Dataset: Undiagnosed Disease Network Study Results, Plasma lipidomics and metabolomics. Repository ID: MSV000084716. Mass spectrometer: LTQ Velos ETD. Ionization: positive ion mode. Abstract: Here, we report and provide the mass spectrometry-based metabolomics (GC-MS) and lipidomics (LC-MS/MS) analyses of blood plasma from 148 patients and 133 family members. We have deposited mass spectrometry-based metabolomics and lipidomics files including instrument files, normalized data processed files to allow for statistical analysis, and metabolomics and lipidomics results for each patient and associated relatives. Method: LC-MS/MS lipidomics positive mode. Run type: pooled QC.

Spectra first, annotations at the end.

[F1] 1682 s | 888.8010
strong (>30%): 589.5206 [C38H69O4+] 591.5363 [C38H71O4+] 601.5201 [C39H69O4+]
medium (5-30%): 93.0698 [C7H9+] 95.0854 [C7H11+] 97.1011 [C7H13+] 109.1012 [C8H13+] 121.1013 [C9H13+] 123.1170 [C9H15+] 135.1171 [C10H15+] 137.1327 [C10H17+] 149.1327 [C11H17+] 163.1483 [C12H19+] 247.2425 [C18H31+] 253.2530 [C17H33O+] 263.2374 [C18H31O+] 265.2530 [C18H33O+] 339.2903 [C21H39O3+] 575.5043 [C37H67O4+] 603.5355 [C39H71O4+] 615.5361 [C40H71O4+]
weak (<5%): 107.0855 [C8H11+] 111.1170 [C8H15+] 151.1482 [C11H19+] 245.2272 [C18H29+] 327.2901 [C20H39O3+] 587.5059 [C38H67O4+]
[F2] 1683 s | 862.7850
strong (>30%): 563.5046 [C36H67O4+] 565.5194 [C36H69O4+] 575.5042 [C37H67O4+] 577.5197 [C37H69O4+] 589.5204 [C38H69O4+] 603.5352 [C39H71O4+]
medium (5-30%): 95.0854 [C7H11+] 97.1011 [C7H13+] 109.1012 [C8H13+] 111.1169 [C8H15+] 121.1013 [C9H13+] 123.1170 [C9H15+] 135.1171 [C10H15+] 137.1327 [C10H17+] 149.1327 [C11H17+] 239.2373 [C16H31O+] 263.2373 [C18H31O+] 265.2530 [C18H33O+] 339.2893 [C21H39O3+] 561.4896 [C36H65O4+] 591.5362 [C38H71O4+]
weak (<5%): 151.1483 [C11H19+] 225.2213 [C15H29O+] 247.2425 [C18H31+] 251.2376 [C17H31O+] 313.2747 [C19H37O3+]
[F3] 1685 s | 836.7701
strong (>30%): 537.4891 [C34H65O4+] 563.5047 [C36H67O4+] 577.5199 [C37H69O4+]
medium (5-30%): 95.0854 [C7H11+] 97.1011 [C7H13+] 109.1012 [C8H13+] 121.1015 [C9H13+] 123.1170 [C9H15+] 135.1171 [C10H15+] 137.1328 [C10H17+] 225.2218 [C15H29O+] 239.2374 [C16H31O+] 265.2528 [C18H33O+] 313.2744 [C19H37O3+] 535.4730 [C34H63O4+] 549.4889 [C35H65O4+] 551.5047 [C35H67O4+] 565.5192 [C36H69O4+] 579.5352 [C37H71O4+] 591.5358 [C38H71O4+]
weak (<5%): 111.1168 [C8H15+] 523.4742 [C33H63O4+]
[F4] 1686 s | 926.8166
strong (>30%): 203.1799 [C15H23+] 605.5518 [C39H73O4+]
medium (5-30%): 91.0540 [C7H7+] 95.0854 [C7H11+] 97.1011 [C7H13+] 105.0698 [C8H9+] 107.0858 [C8H11+] 109.1012 [C8H13+] 117.0703 [C9H9+] 119.0853 [C9H11+] 121.1013 [C9H13+] 123.1174 [C9H15+] 131.0857 [C10H11+] 133.1014 [C10H13+] 135.1171 [C10H15+] 143.0856 [C11H11+] 147.1175 [C11H15+] 171.1183 175.1485 [C13H19+] 185.1331 [C14H17+] 189.1646 [C14H21+] 265.2528 [C18H33O+] 269.2273 [C20H29+] 287.2378 [C20H31O+] 339.2899 [C21H39O3+] 341.3059 [C21H41O3+] 625.5194 [C41H69O4+] 627.5369 [C41H71O4+]
[F5] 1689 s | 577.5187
strong (>30%): 95.0855 [C7H11+] 97.1011 [C7H13+] 109.1013 [C8H13+] 135.1171 [C10H15+] 577.5203 [C37H69O4+ (precursor)]
medium (5-30%): 93.0698 [C7H9+] 107.0856 [C8H11+] 111.1169 [C8H15+] 121.1014 [C9H13+] 123.1171 [C9H15+] 137.1328 [C10H17+] 149.1328 [C11H17+] 151.1485 [C11H19+] 163.1485 [C12H19+] 165.1642 [C12H21+] 239.2376 [C16H31O+] 247.2426 [C18H31+] 265.2531 [C18H33O+]
weak (<5%): 96.0888 110.1045 111.0806 [C7H11O+] 125.1327 [C9H17+] 139.1122 [C9H15O+] 153.1277 [C10H17O+] 221.2271 [C16H29+] 266.2568
[F6] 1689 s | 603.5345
strong (>30%): 95.0855 [C7H11+] 109.1014 [C8H13+] 121.1015 [C9H13+] 135.1172 [C10H15+] 265.2533 [C18H33O+] 603.5365 [C39H71O4+ (precursor)]
medium (5-30%): 93.0699 [C7H9+] 97.1012 [C7H13+] 107.0857 [C8H11+] 111.1170 [C8H15+] 123.1171 [C9H15+] 137.1329 [C10H17+] 149.1329 [C11H17+] 163.1486 [C12H19+] 165.1643 [C12H21+] 247.2428 [C18H31+] 266.2569
weak (<5%): 96.0889 111.0807 [C7H11O+] 122.1049 125.1328 [C9H17+] 136.1206 139.1122 [C9H15O+] 153.1278 [C10H17O+] 177.1643 [C13H21+] 191.1800 [C14H23+] 248.2460 339.2902 [C21H39O3+]
[F7] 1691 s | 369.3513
strong (>30%): 369.3523 [C27H45+ (precursor)]
medium (5-30%): 95.0854 [C7H11+] 109.1012 [C8H13+] 123.1170 [C9H15+] 135.1171 [C10H15+] 147.1171 [C11H15+] 149.1327 [C11H17+] 161.1327 [C12H17+] 175.1484 [C13H19+] 189.1640 [C14H21+] 203.1797 [C15H23+] 215.1798 [C16H23+] 233.2267 [C17H29+] 243.2111 [C18H27+] 257.2268 [C19H29+] 259.2425 [C19H31+] 287.2739 [C21H35+]
weak (<5%): 97.1010 [C7H13+] 121.1014 [C9H13+] 133.1013 [C10H13+] 163.1484 [C12H19+] 201.1640 [C15H21+] 205.1955 [C15H25+] 217.1955 [C16H25+] 219.2113 [C16H27+] 229.1954 [C17H25+] 247.2425 [C18H31+] 273.2578 [C20H33+]
[F8] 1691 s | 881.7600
strong (>30%): 881.7585 [C55H102NaO6+ (precursor)]
medium (5-30%): 577.5206 [C37H69O4+] 599.5026 603.5361 625.5181 [C39H70NaO4+]
weak (<5%): 95.0855 [C7H11+] 109.1014 [C8H13+] 239.2378 [C16H31O+] 265.2531 [C18H33O+] 578.5241 600.5069 604.5397 626.5224
[F9] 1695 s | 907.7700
strong (>30%): 907.7743 [C57H104NaO6+ (precursor)]
medium (5-30%): 603.5356 625.5177
weak (<5%): 95.0856 [C7H11+] 97.1013 [C7H13+] 265.2527 [C18H33O+] 601.5208 [C39H69O4+] 605.5511 623.5018 [C39H68NaO4+] 627.5327
[F10] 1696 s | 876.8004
strong (>30%): 577.5191 [C37H69O4+] 603.5385 [C39H71O4+]
medium (5-30%): 95.0852 [C7H11+] 104.9831 109.0716 109.1016 [C8H13+] 237.2130 239.2326 265.2508 281.3484 294.8787 350.3788 [C24H48N+] 437.9496 443.7823 455.4223 508.9669 575.5026 [C37H67O4+] 805.6542
[F11] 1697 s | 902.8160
strong (>30%): 601.5200 [C39H69O4+] 603.5352 [C39H71O4+] 605.5518 [C39H73O4+]
medium (5-30%): 95.0853 [C7H11+] 97.1007 [C7H13+] 109.1012 [C8H13+] 121.1011 [C9H13+] 265.2529 [C18H33O+] 339.2879 [C21H39O3+]
weak (<5%): 111.1174 [C8H15+] 123.1168 [C9H15+] 135.1171 [C10H15+] 149.1328 [C11H17+] 247.2433 [C18H31+] 263.2374 [C18H31O+]
[F12] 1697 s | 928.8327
strong (>30%): 601.5203 [C39H69O4+] 603.5359 [C39H71O4+] 629.5517 [C41H73O4+] 631.5670 [C41H75O4+]
medium (5-30%): 93.0698 [C7H9+] 95.0854 [C7H11+] 97.1011 [C7H13+] 107.0855 [C8H11+] 109.1013 [C8H13+] 111.1169 [C8H15+] 121.1013 [C9H13+] 123.1170 [C9H15+] 135.1171 [C10H15+] 137.1328 [C10H17+] 149.1328 [C11H17+] 163.1485 [C12H19+] 247.2425 [C18H31+] 263.2374 [C18H31O+] 265.2531 [C18H33O+] 293.2844 [C20H37O+] 339.2902 [C21H39O3+] 627.5364 [C41H71O4+] 630.5558 632.5713
weak (<5%): 151.1485 [C11H19+] 291.2692 [C20H35O+] 602.5231 655.5671 [C43H75O4+]
[F13] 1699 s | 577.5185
strong (>30%): 95.0853 [C7H11+] 109.1012 [C8H13+] 577.5195 [C37H69O4+ (precursor)]
medium (5-30%): 93.0697 [C7H9+] 97.1010 [C7H13+] 107.0855 [C8H11+] 111.1168 [C8H15+] 121.1012 [C9H13+] 123.1169 [C9H15+] 135.1170 [C10H15+] 137.1327 [C10H17+] 149.1326 [C11H17+] 151.1481 [C11H19+] 165.1640 [C12H21+] 239.2374 [C16H31O+] 247.2423 [C18H31+] 265.2529 [C18H33O+]
weak (<5%): 111.0803 [C7H11O+] 125.1325 [C9H17+] 139.1118 [C9H15O+] 163.1487 [C12H19+] 221.2269 [C16H29+] 313.2742 [C19H37O3+]
[F14] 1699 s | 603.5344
strong (>30%): 95.0854 [C7H11+] 603.5351 [C39H71O4+ (precursor)]
medium (5-30%): 93.0698 [C7H9+] 97.1010 [C7H13+] 107.0855 [C8H11+] 109.1012 [C8H13+] 111.1168 [C8H15+] 121.1013 [C9H13+] 123.1170 [C9H15+] 135.1171 [C10H15+] 137.1328 [C10H17+] 149.1327 [C11H17+] 151.1483 [C11H19+] 163.1483 [C12H19+] 247.2425 [C18H31+] 263.2374 [C18H31O+] 265.2529 [C18H33O+]
weak (<5%): 111.0805 [C7H11O+] 125.1325 [C9H17+] 133.1013 [C10H13+] 139.1121 [C9H15O+] 147.1171 [C11H15+] 153.1275 [C10H17O+] 161.1327 [C12H17+] 165.1643 [C12H21+] 177.1641 [C13H21+] 267.2688 [C18H35O+] 339.2899 [C21H39O3+]
[F15] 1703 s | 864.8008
strong (>30%): 565.5193 [C36H69O4+] 577.5197 [C37H69O4+] 591.5359 [C38H71O4+]
medium (5-30%): 95.0854 [C7H11+] 97.1011 [C7H13+] 109.1011 [C8H13+] 121.1010 [C9H13+] 123.1168 [C9H15+] 135.1169 [C10H15+] 239.2372 [C16H31O+] 265.2531 [C18H33O+] 563.5034 [C36H67O4+] 605.5511 [C39H73O4+]
weak (<5%): 111.1169 [C8H15+] 137.1327 [C10H17+] 247.2419 [C18H31+]
[F16] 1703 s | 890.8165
strong (>30%): 591.5358 [C38H71O4+] 603.5352 [C39H71O4+]
medium (5-30%): 95.0853 [C7H11+] 97.1011 [C7H13+] 109.1011 [C8H13+] 135.1170 [C10H15+] 265.2526 [C18H33O+] 577.5197 [C37H69O4+] 617.5505 [C40H73O4+]
weak (<5%): 111.1166 [C8H15+] 121.1012 [C9H13+] 123.1169 [C9H15+] 247.2427 [C18H31+]
[F17] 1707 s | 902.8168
strong (>30%): 601.5203 [C39H69O4+] 603.5356 [C39H71O4+] 605.5515 [C39H73O4+]
medium (5-30%): 95.0854 [C7H11+] 97.1011 [C7H13+] 109.1012 [C8H13+] 121.1014 [C9H13+] 123.1171 [C9H15+] 135.1171 [C10H15+] 149.1327 [C11H17+] 247.2426 [C18H31+] 263.2377 [C18H31O+] 265.2531 [C18H33O+] 339.2898 [C21H39O3+] 341.3058 [C21H41O3+] 577.5201 [C37H69O4+] 579.5357 [C37H71O4+] 607.5670 [C39H75O4+] 629.5517 [C41H73O4+]
weak (<5%): 93.0698 [C7H9+] 111.1169 [C8H15+] 137.1328 [C10H17+] 163.1486 [C12H19+] 267.2686 [C18H35O+]
[F18] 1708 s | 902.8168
strong (>30%): 601.6852 603.6443 [C42H83O+] 605.6097 885.9542
medium (5-30%): 577.6204 579.6404 607.6644 629.6749 867.9383
weak (<5%): 885.1904
[F19] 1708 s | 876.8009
strong (>30%): 577.5197 [C37H69O4+] 603.5353 [C39H71O4+]
medium (5-30%): 95.0854 [C7H11+] 97.1011 [C7H13+] 109.1012 [C8H13+] 121.1013 [C9H13+] 123.1170 [C9H15+] 135.1171 [C10H15+] 239.2373 [C16H31O+] 247.2424 [C18H31+] 265.2529 [C18H33O+] 313.2744 [C19H37O3+] 339.2896 [C21H39O3+] 575.5045 [C37H67O4+] 579.5350 [C37H71O4+] 605.5513 [C39H73O4+]
weak (<5%): 149.1328 [C11H17+]
[F20] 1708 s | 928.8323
strong (>30%): 95.0854 [C7H11+] 109.1013 [C8H13+] 577.5197 [C37H69O4+] 605.5516 [C39H73O4+] 627.5358 [C41H71O4+] 629.5518 [C41H73O4+] 631.5670 [C41H75O4+] 655.5674 [C43H75O4+]
medium (5-30%): 93.0698 [C7H9+] 97.1011 [C7H13+] 105.0698 [C8H9+] 107.0856 [C8H11+] 111.1169 [C8H15+] 121.1014 [C9H13+] 123.1170 [C9H15+] 133.1013 [C10H13+] 135.1171 [C10H15+] 149.1326 [C11H17+] 163.1484 [C12H19+] 265.2531 [C18H33O+] 289.2531 [C20H33O+] 339.2899 [C21H39O3+] 341.3054 [C21H41O3+] 579.5355 [C37H71O4+] 599.5043 [C39H67O4+] 601.5204 [C39H69O4+] 603.5356 [C39H71O4+] 633.5829 [C41H77O4+]

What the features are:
F1 (888.8010): triacylglycerol; TG 53:3; C56H102O6; [M+NH4]+.
F2 (862.7850): triacylglycerol; TG 51:2; C54H100O6; [M+NH4]+.
F3 (836.7701): [M+NH4]+ of TG 49:1, C52H98O6 (rule-based lipid annotation). Sum composition; the individual chains are not resolved.
F4 (926.8166): Level 3: TG 56:5 | C59H104O6 | [M+NH4]+.
F5 (577.5187): Composition C37H69O4+; not identified further. Class: Glycerolipids. Estimated probability 1.00.
F6 (603.5345): Composition C39H71O4+; not identified further. Class: Glycerolipids.
F7 (369.3513): Composition C27H45+; not identified further. Class: Steroids and steroid derivatives. Estimated probability 1.00.
F8 (881.7600): C55H102NaO6+; most likely C55H102O6 as [M+Na]+. No structure assigned. Class: Glycerolipids.
F9 (907.7700): C57H104NaO6+; most likely C57H104O6 as [M+Na]+. No structure assigned. Class: Glycerolipids.
F10 (876.8004): Lipid: TG 52:2 (C55H102O6, [M+NH4]+).
F11 (902.8160): triacylglycerol; TG 54:3; C57H104O6; [M+NH4]+.
F12 (928.8327): Lipid: TG 56:4 (C59H106O6, [M+NH4]+). Sum composition; the individual chains are not resolved.
F13 (577.5185): Composition C37H69O4+; not identified further. Class: Glycerolipids. Estimated probability 1.00.
F14 (603.5344): Composition C39H71O4+; not identified further. Class: Glycerolipids.
F15 (864.8008): Lipid: TG 51:1 (C54H102O6, [M+NH4]+).
F16 (890.8165): Lipid: TG 53:2 (C56H104O6, [M+NH4]+).
F17 (902.8168): triacylglycerol; TG 54:3; C57H104O6; [M+NH4]+.
F18 (902.8168): Composition C57H108NO6+; not identified further. Class: Glycerolipids.
F19 (876.8009): Lipid: TG 52:2 (C55H102O6, [M+NH4]+).
F20 (928.8323): triacylglycerol; TG 56:4; C59H106O6; [M+NH4]+.
